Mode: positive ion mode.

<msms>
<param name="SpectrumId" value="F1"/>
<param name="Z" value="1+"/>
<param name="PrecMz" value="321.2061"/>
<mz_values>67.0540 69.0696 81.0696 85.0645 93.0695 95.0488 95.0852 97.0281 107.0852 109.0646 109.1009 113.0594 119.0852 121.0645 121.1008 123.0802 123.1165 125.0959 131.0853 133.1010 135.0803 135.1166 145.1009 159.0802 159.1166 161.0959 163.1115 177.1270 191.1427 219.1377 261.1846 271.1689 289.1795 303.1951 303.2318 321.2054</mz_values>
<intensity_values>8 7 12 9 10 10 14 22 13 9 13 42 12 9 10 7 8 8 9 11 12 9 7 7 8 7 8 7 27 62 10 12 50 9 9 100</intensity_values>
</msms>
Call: The ion is C19H29O4+. Estimated probability 0.99. Observed at 581 s.
Assigned peaks: 67.0540 C5H7+; 69.0696 C5H9+; 81.0696 C6H9+; 85.0645 C5H9O+; 93.0695 C7H9+; 95.0488 C6H7O+; 95.0852 C7H11+; 97.0281 C5H5O2+; 107.0852 C8H11+; 109.0646 C7H9O+; 109.1009 C8H13+; 113.0594 C6H9O2+; 119.0852 C9H11+; 121.0645 C8H9O+; 121.1008 C9H13+; 123.0802 C8H11O+; 123.1165 C9H15+; 125.0959 C8H13O+; 131.0853 C10H11+; 133.1010 C10H13+; 135.0803 C9H11O+; 135.1166 C10H15+; 145.1009 C11H13+; 159.0802 C11H11O+; 159.1166 C12H15+; 161.0959 C11H13O+; 163.1115 C11H15O+; 177.1270 C12H17O+; 191.1427 C13H19O+; 219.1377 C14H19O2+; 261.1846 C17H25O2+ (loss of C2H4O2); 271.1689 C18H23O2+ (loss of CH6O2); 289.1795 C18H25O3+ (loss of CH4O); 303.1951 C19H27O3+ (loss of H2O); 321.2054 C19H29O4+ precursor

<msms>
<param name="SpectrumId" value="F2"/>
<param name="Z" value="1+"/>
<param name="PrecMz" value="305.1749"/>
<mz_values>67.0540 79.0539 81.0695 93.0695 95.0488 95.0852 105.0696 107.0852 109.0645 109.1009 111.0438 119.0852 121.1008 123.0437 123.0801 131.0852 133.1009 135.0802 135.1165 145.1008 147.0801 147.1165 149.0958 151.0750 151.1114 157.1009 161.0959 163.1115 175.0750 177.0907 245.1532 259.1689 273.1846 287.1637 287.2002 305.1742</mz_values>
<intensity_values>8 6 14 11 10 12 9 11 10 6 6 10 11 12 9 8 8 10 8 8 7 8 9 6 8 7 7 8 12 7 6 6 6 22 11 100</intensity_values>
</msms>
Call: The ion is C18H25O4+. Estimated probability 1.00. Observed at 581 s.
Assigned peaks: 67.0540 C5H7+; 79.0539 C6H7+; 81.0695 C6H9+; 93.0695 C7H9+; 95.0488 C6H7O+; 95.0852 C7H11+; 105.0696 C8H9+; 107.0852 C8H11+; 109.0645 C7H9O+; 109.1009 C8H13+; 111.0438 C6H7O2+; 119.0852 C9H11+; 121.1008 C9H13+; 123.0437 C7H7O2+; 123.0801 C8H11O+; 131.0852 C10H11+; 133.1009 C10H13+; 135.0802 C9H11O+; 135.1165 C10H15+; 145.1008 C11H13+; 147.0801 C10H11O+; 147.1165 C11H15+; 149.0958 C10H13O+; 151.0750 C9H11O2+; 151.1114 C10H15O+; 157.1009 C12H13+; 161.0959 C11H13O+; 163.1115 C11H15O+; 175.0750 C11H11O2+; 177.0907 C11H13O2+; 245.1532 C16H21O2+ (loss of C2H4O2); 259.1689 C17H23O2+ (loss of CH2O2); 287.1637 C18H23O3+ (loss of H2O); 305.1742 C18H25O4+ precursor

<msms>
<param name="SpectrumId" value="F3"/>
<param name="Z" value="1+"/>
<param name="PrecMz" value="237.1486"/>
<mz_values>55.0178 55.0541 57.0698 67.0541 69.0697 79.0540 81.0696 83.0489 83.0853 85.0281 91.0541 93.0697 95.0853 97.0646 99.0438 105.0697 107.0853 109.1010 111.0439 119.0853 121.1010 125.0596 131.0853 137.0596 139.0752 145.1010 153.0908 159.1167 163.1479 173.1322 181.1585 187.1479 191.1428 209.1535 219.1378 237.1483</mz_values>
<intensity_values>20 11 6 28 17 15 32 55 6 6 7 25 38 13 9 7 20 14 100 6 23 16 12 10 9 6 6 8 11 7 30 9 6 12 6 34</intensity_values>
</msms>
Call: The ion is C14H21O3+. Estimated probability 1.00. Observed at 579 s.
Assigned peaks: 55.0178 C3H3O+; 55.0541 C4H7+; 57.0698 C4H9+; 67.0541 C5H7+; 69.0697 C5H9+; 79.0540 C6H7+; 81.0696 C6H9+; 83.0489 C5H7O+; 83.0853 C6H11+; 85.0281 C4H5O2+; 91.0541 C7H7+; 93.0697 C7H9+; 95.0853 C7H11+; 97.0646 C6H9O+; 99.0438 C5H7O2+; 105.0697 C8H9+; 107.0853 C8H11+; 109.1010 C8H13+; 111.0439 C6H7O2+; 119.0853 C9H11+; 121.1010 C9H13+; 125.0596 C7H9O2+; 131.0853 C10H11+; 137.0596 C8H9O2+; 139.0752 C8H11O2+ (loss of C6H10O); 145.1010 C11H13+ (loss of C3H8O3); 153.0908 C9H13O2+ (loss of C5H8O); 159.1167 C12H15+ (loss of C2H6O3); 163.1479 C12H19+ (loss of C2H2O3); 173.1322 C13H17+ (loss of CH2O2 + H2O); 181.1585 C12H21O+ (loss of C2O2); 191.1428 C13H19O+ (loss of CH2O2); 209.1535 C13H21O2+ (loss of CO); 219.1378 C14H19O2+ (loss of H2O); 237.1483 C14H21O3+ precursor

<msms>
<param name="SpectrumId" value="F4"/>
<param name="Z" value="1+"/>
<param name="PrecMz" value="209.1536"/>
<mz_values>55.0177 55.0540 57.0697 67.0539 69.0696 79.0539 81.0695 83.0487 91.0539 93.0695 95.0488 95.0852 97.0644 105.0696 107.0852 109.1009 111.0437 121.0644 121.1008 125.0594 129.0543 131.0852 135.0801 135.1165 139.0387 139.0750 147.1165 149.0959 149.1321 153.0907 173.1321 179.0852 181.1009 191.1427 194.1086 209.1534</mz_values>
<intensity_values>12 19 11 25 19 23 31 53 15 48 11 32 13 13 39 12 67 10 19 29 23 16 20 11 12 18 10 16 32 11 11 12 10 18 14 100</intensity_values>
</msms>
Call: The ion is C13H21O2+. Estimated probability 1.00. Observed at 579 s.
Assigned peaks: 55.0177 C3H3O+; 55.0540 C4H7+; 57.0697 C4H9+; 67.0539 C5H7+; 69.0696 C5H9+; 79.0539 C6H7+; 81.0695 C6H9+; 83.0487 C5H7O+; 91.0539 C7H7+; 93.0695 C7H9+; 95.0488 C6H7O+; 95.0852 C7H11+; 97.0644 C6H9O+; 105.0696 C8H9+; 107.0852 C8H11+; 109.1009 C8H13+; 111.0437 C6H7O2+ (loss of C7H14); 121.0644 C8H9O+ (loss of C5H12O); 121.1008 C9H13+ (loss of C4H8O2); 125.0594 C7H9O2+ (loss of C6H12); 131.0852 C10H11+ (loss of C3H10O2); 135.0801 C9H11O+ (loss of C4H10O); 135.1165 C10H15+ (loss of C3H6O2); 139.0750 C8H11O2+ (loss of C5H10); 147.1165 C11H15+ (loss of C2H6O2); 149.0959 C10H13O+ (loss of C3H8O); 149.1321 C11H17+ (loss of C2H4O2); 153.0907 C9H13O2+ (loss of C4H8); 173.1321 C13H17+ (loss of 2 H2O); 191.1427 C13H19O+ (loss of H2O); 209.1534 C13H21O2+ precursor

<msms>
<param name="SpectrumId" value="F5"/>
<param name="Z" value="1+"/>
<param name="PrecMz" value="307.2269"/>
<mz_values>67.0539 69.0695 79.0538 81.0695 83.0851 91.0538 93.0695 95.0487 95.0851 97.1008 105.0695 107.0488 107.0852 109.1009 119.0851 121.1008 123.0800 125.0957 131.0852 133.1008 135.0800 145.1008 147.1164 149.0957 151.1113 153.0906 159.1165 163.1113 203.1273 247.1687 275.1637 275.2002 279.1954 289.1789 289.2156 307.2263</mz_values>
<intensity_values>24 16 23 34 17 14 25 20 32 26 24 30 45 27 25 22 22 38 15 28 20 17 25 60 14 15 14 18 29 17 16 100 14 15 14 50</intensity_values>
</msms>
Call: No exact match. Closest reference: FA 18:2;O3 ([M+H-2H2O]+ 293.2111), shifted by +14.0157 (+CH2). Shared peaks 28, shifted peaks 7. Ion formula C19H31O3+. Reads as one more CH2 (methylated form or homolog). Treat the relationship as a lead only. Observed at 580 s.
Assigned peaks: 67.0539 C5H7+; 69.0695 C5H9+; 79.0538 C6H7+; 81.0695 C6H9+; 83.0851 C6H11+; 91.0538 C7H7+; 93.0695 C7H9+; 95.0487 C6H7O+; 95.0851 C7H11+; 97.1008 C7H13+; 105.0695 C8H9+; 107.0488 C7H7O+; 107.0852 C8H11+; 109.1009 C8H13+; 119.0851 C9H11+; 121.1008 C9H13+; 123.0800 C8H11O+; 125.0957 C8H13O+; 131.0852 C10H11+; 133.1008 C10H13+; 135.0800 C9H11O+; 145.1008 C11H13+; 147.1164 C11H15+; 149.0957 C10H13O+; 151.1113 C10H15O+; 159.1165 C12H15+; 163.1113 C11H15O+; 275.2002 C18H27O2+ (loss of CH4O); 289.2156 C19H29O2+ (loss of H2O); 307.2263 C19H31O3+ precursor

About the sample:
Instrument: Orbitrap Fusion Lumos
Study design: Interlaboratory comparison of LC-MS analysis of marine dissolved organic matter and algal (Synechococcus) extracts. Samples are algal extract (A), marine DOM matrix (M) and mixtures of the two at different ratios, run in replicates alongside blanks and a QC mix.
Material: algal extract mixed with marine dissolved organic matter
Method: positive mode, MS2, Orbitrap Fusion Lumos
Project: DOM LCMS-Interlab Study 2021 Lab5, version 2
